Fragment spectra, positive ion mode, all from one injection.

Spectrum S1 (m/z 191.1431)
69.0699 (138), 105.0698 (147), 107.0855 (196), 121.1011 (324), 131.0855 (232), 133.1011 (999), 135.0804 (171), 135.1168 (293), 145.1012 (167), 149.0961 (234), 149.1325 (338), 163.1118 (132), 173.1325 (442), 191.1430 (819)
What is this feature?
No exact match. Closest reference: Dihydrojasmonic Acid, CCCCCC1C(=O)CCC1CC(=O)O ([M+H-2H2O]+ 177.1274), shifted by +14.0157 (+CH2). That gives C13H19O+. Reads as one more CH2 (methylated form or homolog). The link is tentative. RT 527 s.
Peak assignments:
69.0699: C5H9+
105.0698: C8H9+ (C5H10O lost)
107.0855: C8H11+ (C5H8O lost)
131.0855: C10H11+ (C3H8O lost)
133.1011: C10H13+ (C3H6O lost)
135.0804: C9H11O+ (C4H8 lost)
135.1168: C10H15+ (C3H4O lost)
145.1012: C11H13+ (C2H6O lost)
149.0961: C10H13O+ (C3H6 lost)
149.1325: C11H17+ (C2H2O lost)
163.1118: C11H15O+ (C2H4 lost)
173.1325: C13H17+ (H2O lost)
191.1430: precursor

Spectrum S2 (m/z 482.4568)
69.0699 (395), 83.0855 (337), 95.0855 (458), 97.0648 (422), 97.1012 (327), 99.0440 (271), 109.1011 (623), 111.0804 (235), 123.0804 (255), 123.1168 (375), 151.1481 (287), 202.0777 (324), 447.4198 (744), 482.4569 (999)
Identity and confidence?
Ion formula C30H60NO3+; adduct and structure open. Estimated probability 0.94. RT 737 s.
Peak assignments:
69.0699: C5H9+
83.0855: C6H11+
95.0855: C7H11+
97.0648: C6H9O+
97.1012: C7H13+
99.0440: C5H7O2+
109.1011: C8H13+
111.0804: C7H11O+
151.1481: C11H19+
447.4198: C30H55O2+ (H2O + NH3 lost)
482.4569: precursor

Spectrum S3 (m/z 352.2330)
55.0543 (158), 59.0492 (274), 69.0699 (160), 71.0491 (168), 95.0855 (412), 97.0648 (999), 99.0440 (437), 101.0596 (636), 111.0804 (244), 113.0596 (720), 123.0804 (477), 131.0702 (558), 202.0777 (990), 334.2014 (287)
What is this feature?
Ion C16H34NO7+, likely [M+NH4]+ of C16H30O7; structure open. Likely class: Organooxygen compounds. Estimated probability 0.93. RT 301 s.
Peak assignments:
55.0543: C4H7+
59.0492: C3H7O+
69.0699: C5H9+
71.0491: C4H7O+
95.0855: C7H11+
97.0648: C6H9O+
99.0440: C5H7O2+
101.0596: C5H9O2+
111.0804: C7H11O+
113.0596: C6H9O2+
131.0702: C6H11O3+

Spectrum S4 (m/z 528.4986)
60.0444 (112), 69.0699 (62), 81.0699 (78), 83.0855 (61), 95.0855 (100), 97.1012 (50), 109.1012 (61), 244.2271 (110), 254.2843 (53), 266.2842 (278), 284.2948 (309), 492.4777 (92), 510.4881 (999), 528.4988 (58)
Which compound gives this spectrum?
Ion formula C32H66NO4+; adduct and structure open. Estimated probability 1.00. RT 811 s.
Peak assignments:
60.0444: C2H6NO+
69.0699: C5H9+
81.0699: C6H9+
83.0855: C6H11+
95.0855: C7H11+
97.1012: C7H13+
109.1012: C8H13+
244.2271: C14H30NO2+
254.2843: C17H36N+
266.2842: C18H36N+
284.2948: C18H38NO+
492.4777: C32H62NO2+ (2 H2O lost)
510.4881: C32H64NO3+ (H2O lost)
528.4988: precursor

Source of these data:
Source given for the study: environmental samples
Preparation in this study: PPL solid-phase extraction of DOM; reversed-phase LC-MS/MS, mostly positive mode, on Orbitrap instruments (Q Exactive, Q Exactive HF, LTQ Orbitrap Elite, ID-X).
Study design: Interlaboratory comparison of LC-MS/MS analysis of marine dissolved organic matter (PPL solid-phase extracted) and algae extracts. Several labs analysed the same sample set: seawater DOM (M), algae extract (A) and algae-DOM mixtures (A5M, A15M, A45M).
Method: laboratory 19
Extract: PPL solid-phase extraction
Material: algae extract
Dataset: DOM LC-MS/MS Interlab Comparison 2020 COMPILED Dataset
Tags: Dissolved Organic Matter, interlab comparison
